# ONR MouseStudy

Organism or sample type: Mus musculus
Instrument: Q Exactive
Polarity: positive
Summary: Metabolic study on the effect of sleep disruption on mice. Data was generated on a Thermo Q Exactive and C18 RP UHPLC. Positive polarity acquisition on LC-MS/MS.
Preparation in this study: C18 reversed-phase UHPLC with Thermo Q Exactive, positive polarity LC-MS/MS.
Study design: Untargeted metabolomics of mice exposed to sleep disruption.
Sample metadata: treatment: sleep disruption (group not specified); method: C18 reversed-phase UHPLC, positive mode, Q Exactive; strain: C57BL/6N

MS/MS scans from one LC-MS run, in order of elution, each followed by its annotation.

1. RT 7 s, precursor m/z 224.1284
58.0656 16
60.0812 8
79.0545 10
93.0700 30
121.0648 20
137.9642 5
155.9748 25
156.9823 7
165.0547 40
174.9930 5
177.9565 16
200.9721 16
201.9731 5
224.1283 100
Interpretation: Ion formula C12H18NO3+; adduct and structure open. (p = 1.00).
Annotated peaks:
58.0656: C3H8N+
60.0812: C3H10N+
79.0545: C6H7+
93.0700: C7H9+
121.0648: C8H9O+
165.0547: C9H9O3+
224.1283: precursor

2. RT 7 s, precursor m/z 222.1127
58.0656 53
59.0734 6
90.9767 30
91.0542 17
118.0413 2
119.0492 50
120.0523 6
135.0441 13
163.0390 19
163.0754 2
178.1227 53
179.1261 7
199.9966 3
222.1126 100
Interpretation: Ion formula C12H16NO3+; adduct and structure open. (p = 1.00).
Annotated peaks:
58.0656: C3H8N+
91.0542: C7H7+
119.0492: C8H7O+
135.0441: C8H7O2+
163.0390: C9H7O3+
178.1227: C11H16NO+
222.1126: precursor
Ranked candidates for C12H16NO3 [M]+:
C[N+](C)(C)CC(=O)c1ccc(C(=O)O)cc1 (in silico) (9%)
C[N+](C)(C)C(C(=O)O)C(=O)c1ccccc1 (in silico) (7%)
other (84%)

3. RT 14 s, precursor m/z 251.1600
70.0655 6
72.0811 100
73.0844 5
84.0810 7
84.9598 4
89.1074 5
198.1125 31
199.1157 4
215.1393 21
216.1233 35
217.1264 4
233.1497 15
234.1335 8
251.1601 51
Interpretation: Ion C10H23N2O5+, likely [M+H]+ of C10H22N2O5; structure open. Class: Organooxygen compounds. (p = 0.98).
Annotated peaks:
70.0655: C4H8N+
72.0811: C4H10N+
84.0810: C5H10N+
89.1074: C4H13N2+
198.1125: C10H16NO3+
215.1393: C10H19N2O3+
216.1233: C10H18NO4+
233.1497: C10H21N2O4+
234.1335: C10H20NO5+
251.1601: precursor
Ranked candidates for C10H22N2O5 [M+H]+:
NCCCCNCC(=O)C(O)C(O)C(O)CO (in silico) (5%)
NCCCCNC1C(O)OC(CO)C(O)C1O (in silico) (4%)
NCCCCNCC1(O)OC(CO)C(O)C1O (in silico) (4%)
NCCCCNC(C=O)C(O)C(O)C(O)CO (in silico) (3%)
other (84%)

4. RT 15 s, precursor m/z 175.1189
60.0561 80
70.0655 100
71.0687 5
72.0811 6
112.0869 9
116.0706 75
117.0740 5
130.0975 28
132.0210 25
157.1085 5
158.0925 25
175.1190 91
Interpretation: Level 2: Arginine | C6H14N4O2 | [M+H]+ | C(CNC(=N)N)CC(N)C(=O)O. (Organic acids and derivatives / Carboxylic acids and derivatives).
Annotated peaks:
70.0655: C4H8N+
72.0811: C4H10N+
112.0869: C5H10N3+
116.0706: C5H10NO2+ from *CCCC(N)C(=O)O
130.0975: C5H12N3O+
157.1085: C6H13N4O+
158.0925: C6H12N3O2+
175.1190: precursor

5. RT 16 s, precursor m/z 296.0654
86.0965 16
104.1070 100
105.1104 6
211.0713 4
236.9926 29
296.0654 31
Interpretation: Glycero-3-phosphocholine, C[N+](C)(C)CCOP(=O)([O-])OCC(O)CO; C8H20NO6P, [M+K]+. No standard was run. Class: Glycerophospholipids. (p = 0.95).
Annotated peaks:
86.0965: C5H12N+
104.1070: C5H14NO+ choline
236.9926: C5H11KO6P+ from *CCOP(=O)([O-])OCC(O)CO
296.0654: precursor
Ranked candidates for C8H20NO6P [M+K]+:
Glycero-3-phosphocholine, C[N+](C)(C)CCOP(=O)([O-])OCC(O)CO (95%)
other (5%)

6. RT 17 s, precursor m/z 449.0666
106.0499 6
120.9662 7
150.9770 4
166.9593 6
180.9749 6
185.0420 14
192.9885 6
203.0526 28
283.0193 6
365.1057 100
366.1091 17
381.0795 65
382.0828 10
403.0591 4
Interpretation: No confident match or formula.

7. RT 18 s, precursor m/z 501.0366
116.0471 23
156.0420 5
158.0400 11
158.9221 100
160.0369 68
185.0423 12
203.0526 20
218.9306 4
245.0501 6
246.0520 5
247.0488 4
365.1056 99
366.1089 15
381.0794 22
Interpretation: No confident match or formula.

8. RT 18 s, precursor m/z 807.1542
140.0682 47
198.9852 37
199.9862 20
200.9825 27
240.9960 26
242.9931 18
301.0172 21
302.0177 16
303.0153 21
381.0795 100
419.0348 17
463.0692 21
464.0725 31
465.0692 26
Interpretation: No confident match or formula.

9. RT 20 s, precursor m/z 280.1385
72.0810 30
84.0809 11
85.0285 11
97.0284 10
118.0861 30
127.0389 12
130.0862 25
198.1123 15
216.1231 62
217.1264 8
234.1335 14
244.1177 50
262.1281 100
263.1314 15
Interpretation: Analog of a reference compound (CC(C)(C)C(N)C(=O)OCC(=O)C(O)C(O)C(O)CO); mass difference -14.0157, -CH2. Likely C11H21NO7, observed as [M+H]+. The formula is firmer than the structure.
Annotated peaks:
72.0810: C4H10N+
84.0809: C5H10N+
85.0285: C4H5O2+
97.0284: C5H5O2+
118.0861: C5H12NO2+
130.0862: C6H12NO2+
198.1123: C10H16NO3+
216.1231: C10H18NO4+
234.1335: C10H20NO5+
244.1177: C11H18NO5+
262.1281: C11H20NO6+

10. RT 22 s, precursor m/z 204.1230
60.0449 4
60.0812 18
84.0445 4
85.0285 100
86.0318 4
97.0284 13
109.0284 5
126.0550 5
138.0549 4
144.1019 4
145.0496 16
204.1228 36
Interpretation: Ion formula C9H18NO4+; adduct and structure open. Class: Carboxylic acids and derivatives. (p = 1.00).
Annotated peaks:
60.0812: C3H10N+
84.0445: C4H6NO+
85.0285: C4H5O2+
97.0284: C5H5O2+
109.0284: C6H5O2+
126.0550: C6H8NO2+
145.0496: C6H9O4+
204.1228: precursor

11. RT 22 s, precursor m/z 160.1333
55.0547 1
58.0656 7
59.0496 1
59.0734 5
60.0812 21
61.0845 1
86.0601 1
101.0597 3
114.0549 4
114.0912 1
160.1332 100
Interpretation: Ion formula C8H18NO2+; adduct and structure open. (p = 1.00).
Annotated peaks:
55.0547: C4H7+
58.0656: C3H8N+
59.0496: C3H7O+
60.0812: C3H10N+
101.0597: C5H9O2+
160.1332: precursor

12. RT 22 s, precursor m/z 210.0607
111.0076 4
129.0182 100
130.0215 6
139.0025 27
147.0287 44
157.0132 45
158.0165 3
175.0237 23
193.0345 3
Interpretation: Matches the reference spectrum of Citric acid. Formula C6H8O7, ion [M+NH4]+, structure O=C(O)CC(O)(CC(=O)O)C(=O)O. Compound class: Organic acids and derivatives / Carboxylic acids and derivatives.
Annotated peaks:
111.0076: C5H3O3+
129.0182: C5H5O4+
147.0287: C5H7O5+
157.0132: C6H5O5+
175.0237: C6H7O6+
193.0345: C6H9O7+

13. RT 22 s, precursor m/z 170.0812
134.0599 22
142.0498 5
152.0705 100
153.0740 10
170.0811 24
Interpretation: Ion formula C8H12NO3+; adduct and structure open. Class: Pyridines and derivatives. (p = 1.00).
Annotated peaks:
134.0599: C8H8NO+
142.0498: C6H8NO3+
152.0705: C8H10NO2+
170.0811: precursor

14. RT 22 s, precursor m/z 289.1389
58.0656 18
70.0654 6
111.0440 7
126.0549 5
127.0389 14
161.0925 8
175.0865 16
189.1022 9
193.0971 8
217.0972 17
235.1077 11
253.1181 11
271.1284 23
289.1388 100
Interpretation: Ion C12H21N2O6+, likely [M+H]+ of C12H20N2O6; structure open. Class: Diazines. (p = 0.94).
Annotated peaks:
58.0656: C3H8N+
70.0654: C4H8N+
111.0440: C6H7O2+
126.0549: C6H8NO2+
127.0389: C6H7O3+
161.0925: C6H13N2O3+
175.0865: C10H11N2O+
189.1022: C11H13N2O+
193.0971: C10H13N2O2+
217.0972: C12H13N2O2+
235.1077: C12H15N2O3+
253.1181: C12H17N2O4+
271.1284: C12H19N2O5+
289.1388: precursor
Ranked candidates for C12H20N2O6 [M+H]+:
1-[5-(3,4-dihydroxybutyl)pyrazin-2-yl]butane-1,2,3,4-tetrol, OCC(O)CCc1cnc(C(O)C(O)C(O)CO)cn1 (6%)
4-[6-(2,3,4-trihydroxybutyl)pyrazin-2-yl]butane-1,2,3-triol, OCC(O)C(O)Cc1cncc(CC(O)C(O)CO)n1 (5%)
4-[5-(2,3,4-trihydroxybutyl)pyrazin-2-yl]butane-1,2,3-triol, OCC(O)C(O)Cc1cnc(CC(O)C(O)CO)cn1 (in silico) (3%)
other (86%)

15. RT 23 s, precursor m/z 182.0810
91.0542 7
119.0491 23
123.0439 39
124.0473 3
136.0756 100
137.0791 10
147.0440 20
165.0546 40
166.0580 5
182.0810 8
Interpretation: C9H11NO3, seen as [M+H]+. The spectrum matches Tyrosine, NC(Cc1ccc(O)cc1)C(=O)O (MSI level 2). (Organic acids and derivatives / Carboxylic acids and derivatives).
Annotated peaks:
91.0542: C7H7+
119.0491: C8H7O+
123.0439: C7H7O2+
136.0756: C8H10NO+
147.0440: C9H7O2+
165.0546: C9H9O3+
182.0810: precursor

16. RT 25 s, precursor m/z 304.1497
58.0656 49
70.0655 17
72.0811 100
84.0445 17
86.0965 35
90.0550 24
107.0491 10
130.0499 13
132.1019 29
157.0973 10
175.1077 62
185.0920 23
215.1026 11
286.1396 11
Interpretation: Ion C12H22N3O6+, likely [M+H]+ of C12H21N3O6; structure open. (p = 0.77).
Annotated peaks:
58.0656: C3H8N+
70.0655: C4H8N+
72.0811: C4H10N+
84.0445: C4H6NO+
86.0965: C5H12N+
90.0550: C3H8NO2+
107.0491: C7H7O+
130.0499: C5H8NO3+
132.1019: C6H14NO2+
157.0973: C7H13N2O2+
175.1077: C7H15N2O3+
185.0920: C8H13N2O3+
215.1026: C9H15N2O4+
286.1396: C12H20N3O5+
Ranked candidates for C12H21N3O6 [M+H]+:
gamma-Glu-Val-Gly, CC(C)C(NC(=O)CCC(N)C(=O)O)C(=O)NCC(=O)O (34%)
CC(C)C(N)C(=O)N(CC(=O)O)C(=O)CCC(N)C(=O)O (3%)
other (63%)

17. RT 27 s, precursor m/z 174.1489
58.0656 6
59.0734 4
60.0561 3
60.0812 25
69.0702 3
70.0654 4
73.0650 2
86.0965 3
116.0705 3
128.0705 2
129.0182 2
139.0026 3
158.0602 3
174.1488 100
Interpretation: Ion formula C9H20NO2+; adduct and structure open. (p = 1.00).
Annotated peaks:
58.0656: C3H8N+
60.0812: C3H10N+
69.0702: C5H9+
70.0654: C4H8N+
73.0650: C4H9O+
86.0965: C5H12N+
116.0705: C5H10NO2+
174.1488: precursor

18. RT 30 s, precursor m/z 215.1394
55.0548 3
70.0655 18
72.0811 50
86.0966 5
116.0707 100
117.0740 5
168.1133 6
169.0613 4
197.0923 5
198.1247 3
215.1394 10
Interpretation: [M+H]+, C10H18N2O3, CC(C)C(N)C(=O)N1CCCC1C(=O)O, Valylproline [level 2]. Class: Organic acids and derivatives / Carboxylic acids and derivatives.
Annotated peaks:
55.0548: C4H7+
70.0655: C4H8N+ pyrrolinium (proline/pyrrolidine immonium)
72.0811: C4H10N+ valine immonium
86.0966: C5H12N+
116.0707: C5H10NO2+ from *N1CCCC1C(=O)O
215.1394: precursor

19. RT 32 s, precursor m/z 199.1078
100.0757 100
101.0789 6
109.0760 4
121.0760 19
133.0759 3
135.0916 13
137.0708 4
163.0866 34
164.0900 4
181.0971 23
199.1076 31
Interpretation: Ion C9H15N2O3+, likely [M+H]+ of C9H14N2O3; structure open. (p = 0.88).
Annotated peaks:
100.0757: C5H10NO+
109.0760: C6H9N2+
121.0760: C7H9N2+
135.0916: C8H11N2+
163.0866: C9H11N2O+
181.0971: C9H13N2O2+
199.1076: precursor
Ranked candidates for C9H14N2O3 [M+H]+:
2-Methyl-3-(2',3',4'-trihydroxybutyl)pyrazine, Cc1nccnc1CC(O)C(O)CO (10%)
4-(6-methylpyrazin-2-yl)butane-1,2,3-triol, Cc1cncc(CC(O)C(O)CO)n1 (8%)
other (82%)

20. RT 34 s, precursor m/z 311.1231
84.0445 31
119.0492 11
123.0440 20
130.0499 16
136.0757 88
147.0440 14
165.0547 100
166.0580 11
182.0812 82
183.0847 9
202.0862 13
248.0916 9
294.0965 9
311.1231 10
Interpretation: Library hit: Glutamyltyrosine; C14H18N2O6; [M+H]+; NC(CCC(O)=NC(Cc1ccc(O)cc1)C(=O)O)C(=O)O. Compound class: Organic acids and derivatives / Carboxylic acids and derivatives.
Annotated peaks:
84.0445: C4H6NO+
119.0492: C8H7O+
123.0440: C7H7O2+
130.0499: C5H8NO3+
136.0757: C8H10NO+ tyrosine immonium
147.0440: C9H7O2+
165.0547: C9H9O3+ from *C(Cc1ccc(O)cc1)C(=O)O
182.0812: C9H12NO3+
202.0862: C12H12NO2+
248.0916: C13H14NO4+
294.0965: C14H16NO6+
311.1231: precursor

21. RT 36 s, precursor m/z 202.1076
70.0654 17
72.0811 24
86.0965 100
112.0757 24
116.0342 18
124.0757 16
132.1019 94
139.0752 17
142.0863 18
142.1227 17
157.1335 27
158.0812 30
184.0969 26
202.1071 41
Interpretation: Ion formula C9H16NO4+; adduct and structure open. (p = 0.99).
Annotated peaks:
70.0654: C4H8N+
72.0811: C4H10N+
86.0965: C5H12N+
112.0757: C6H10NO+
116.0342: C4H6NO3+
124.0757: C7H10NO+
132.1019: C6H14NO2+
139.0752: C8H11O2+
142.0863: C7H12NO2+
158.0812: C7H12NO3+
184.0969: C9H14NO3+
202.1071: precursor

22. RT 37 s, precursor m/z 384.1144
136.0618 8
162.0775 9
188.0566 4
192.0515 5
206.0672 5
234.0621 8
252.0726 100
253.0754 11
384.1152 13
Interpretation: Level 2: S-N6-succinyladenosine | C14H17N5O8 | [M+H]+ | O=C(O)CC(Nc1ncnc2c1ncn2C1OC(CO)C(O)C1O)C(=O)O. Class: Nucleosides, nucleotides, and analogues > Purine nucleosides.
Annotated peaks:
136.0618: C5H6N5+ protonated adenine
162.0775: C7H8N5+
188.0566: C8H6N5O+
252.0726: C9H10N5O4+ from *n1cnc2c(NC(CC(=O)O)C(=O)O)ncnc21
384.1152: precursor

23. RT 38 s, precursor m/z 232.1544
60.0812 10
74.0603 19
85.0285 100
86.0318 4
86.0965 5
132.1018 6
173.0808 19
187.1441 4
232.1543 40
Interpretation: C11H21NO4, seen as [M+H]+: CAR 4:0. Compound class: acylcarnitine.
Annotated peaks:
60.0812: C3H10N+
85.0285: C4H5O2+
173.0808: C8H13O4+
232.1543: precursor

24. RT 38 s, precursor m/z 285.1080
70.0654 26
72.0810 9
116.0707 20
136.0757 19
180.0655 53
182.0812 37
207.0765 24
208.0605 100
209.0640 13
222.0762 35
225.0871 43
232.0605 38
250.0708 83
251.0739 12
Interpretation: Ion formula C12H17N2O6+; adduct and structure open. (p = 0.99).
Annotated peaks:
70.0654: C4H8N+
72.0810: C4H10N+
116.0707: C5H10NO2+
136.0757: C8H10NO+
180.0655: C9H10NO3+
182.0812: C9H12NO3+
207.0765: C10H11N2O3+
208.0605: C10H10NO4+
222.0762: C11H12NO4+
225.0871: C10H13N2O4+
232.0605: C12H10NO4+
250.0708: C12H12NO5+

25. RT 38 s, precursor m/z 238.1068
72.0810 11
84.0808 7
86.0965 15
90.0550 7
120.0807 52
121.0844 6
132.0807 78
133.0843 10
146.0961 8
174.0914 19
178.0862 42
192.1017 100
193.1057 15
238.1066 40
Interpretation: Ion C12H16NO4+, likely [M+H]+ of C12H15NO4; structure open. Class: Carboxylic acids and derivatives. (p = 0.98).
Annotated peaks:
72.0810: C4H10N+
84.0808: C5H10N+
86.0965: C5H12N+
90.0550: C3H8NO2+
120.0807: C8H10N+
132.0807: C9H10N+
146.0961: C10H12N+
174.0914: C11H12NO+
178.0862: C10H12NO2+
192.1017: C11H14NO2+
238.1066: precursor
Ranked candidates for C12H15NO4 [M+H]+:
2-[(2-methoxyacetyl)amino]-3-phenylpropanoic acid, COCC(=O)NC(Cc1ccccc1)C(=O)O (10%)
2-(2-carboxyethylamino)-3-phenylpropanoic acid, O=C(O)CCNC(Cc1ccccc1)C(=O)O (in silico) (5%)
other (85%)

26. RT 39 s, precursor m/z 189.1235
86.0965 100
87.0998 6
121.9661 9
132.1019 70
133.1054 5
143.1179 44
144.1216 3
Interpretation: Ion C8H17N2O3+, likely [M+H]+ of C8H16N2O3; structure open. Class: Carboxylic acids and derivatives. (p = 0.96).
Annotated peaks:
86.0965: C5H12N+
132.1019: C6H14NO2+
143.1179: C7H15N2O+
Ranked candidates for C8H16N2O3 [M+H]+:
Gly-Ile, CCC(C)C(NC(=O)CN)C(=O)O (15%)
Gly-Leu, CC(C)CC(NC(=O)CN)C(=O)O (12%)
other (73%)

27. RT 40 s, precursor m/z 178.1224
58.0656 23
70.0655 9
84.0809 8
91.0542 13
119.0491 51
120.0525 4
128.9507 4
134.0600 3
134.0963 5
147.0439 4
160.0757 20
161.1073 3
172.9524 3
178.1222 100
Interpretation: Ion formula C11H16NO+; adduct and structure open. (p = 0.99).
Annotated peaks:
58.0656: C3H8N+
70.0655: C4H8N+
84.0809: C5H10N+
91.0542: C7H7+
119.0491: C8H7O+
134.0600: C8H8NO+
134.0963: C9H12N+
178.1222: precursor
Ranked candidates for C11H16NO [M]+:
(2-formylphenyl)methyl-trimethylazanium, C[N+](C)(C)Cc1ccccc1C=O (28%)
(3-formylphenyl)methyl-trimethylazanium, C[N+](C)(C)Cc1cccc(C=O)c1 (22%)
trimethyl(phenacyl)azanium, C[N+](C)(C)CC(=O)c1ccccc1 (10%)
other (40%)

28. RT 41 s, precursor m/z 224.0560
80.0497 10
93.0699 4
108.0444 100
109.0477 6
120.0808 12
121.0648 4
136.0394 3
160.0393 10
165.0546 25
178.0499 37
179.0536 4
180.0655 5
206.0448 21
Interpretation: Ion C10H10NO5+, likely [M+H]+ of C10H9NO5; structure open. (p = 0.74).
Annotated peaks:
80.0497: C5H6N+
93.0699: C7H9+
108.0444: C6H6NO+
121.0648: C8H9O+
160.0393: C9H6NO2+
165.0546: C9H9O3+
178.0499: C9H8NO3+
180.0655: C9H10NO3+
206.0448: C10H8NO4+
Ranked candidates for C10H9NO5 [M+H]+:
O=Cc1ccc2n1C(CC(=O)O)C(=O)OC2 (in silico) (9%)
O=C1C=CC(=NC(CC(=O)O)C(=O)O)C=C1 (in silico) (4%)
other (87%)

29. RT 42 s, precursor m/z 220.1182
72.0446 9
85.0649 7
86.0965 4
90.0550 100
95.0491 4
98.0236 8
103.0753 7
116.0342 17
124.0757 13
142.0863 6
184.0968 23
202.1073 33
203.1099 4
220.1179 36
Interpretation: Neutral formula C9H17NO5 ([M+H]+); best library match pantothenic acid, SMILES CC(C)(CO)C(O)C(=O)NCCC(=O)O. (Organooxygen compounds).
Annotated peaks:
72.0446: C3H6NO+
85.0649: C5H9O+
86.0965: C5H12N+
90.0550: C3H8NO2+
95.0491: C6H7O+
98.0236: C4H4NO2+
103.0753: C5H11O2+ from *C(O)C(C)(C)CO
116.0342: C4H6NO3+ from *C(=O)NCCC(=O)O
124.0757: C7H10NO+
142.0863: C7H12NO2+
184.0968: C9H14NO3+
202.1073: C9H16NO4+
220.1179: precursor

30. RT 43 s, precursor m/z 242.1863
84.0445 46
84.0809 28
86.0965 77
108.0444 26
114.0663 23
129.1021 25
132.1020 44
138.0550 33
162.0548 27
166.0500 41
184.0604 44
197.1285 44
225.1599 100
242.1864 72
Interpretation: Best ion formula, uncertain: C12H24N3O2+. (p = 0.76).
Annotated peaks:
84.0445: C4H6NO+
84.0809: C5H10N+
86.0965: C5H12N+
108.0444: C6H6NO+
114.0663: C4H8N3O+
129.1021: C6H13N2O+
132.1020: C6H14NO2+
197.1285: C10H17N2O2+
225.1599: C12H21N2O2+
242.1864: precursor
Ranked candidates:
3-(4-aminobutyl)-6-(2-methylpropyl)piperazine-2,5-dione, CC(C)CC1NC(=O)C(CCCCN)NC1=O as [M+H]+ (15%)
H-Lys-Leu-OH, CC(C)CC(NC(=O)C(N)CCCCN)C(=O)O as [M+H-H2O]+ (4%)
other (81%)
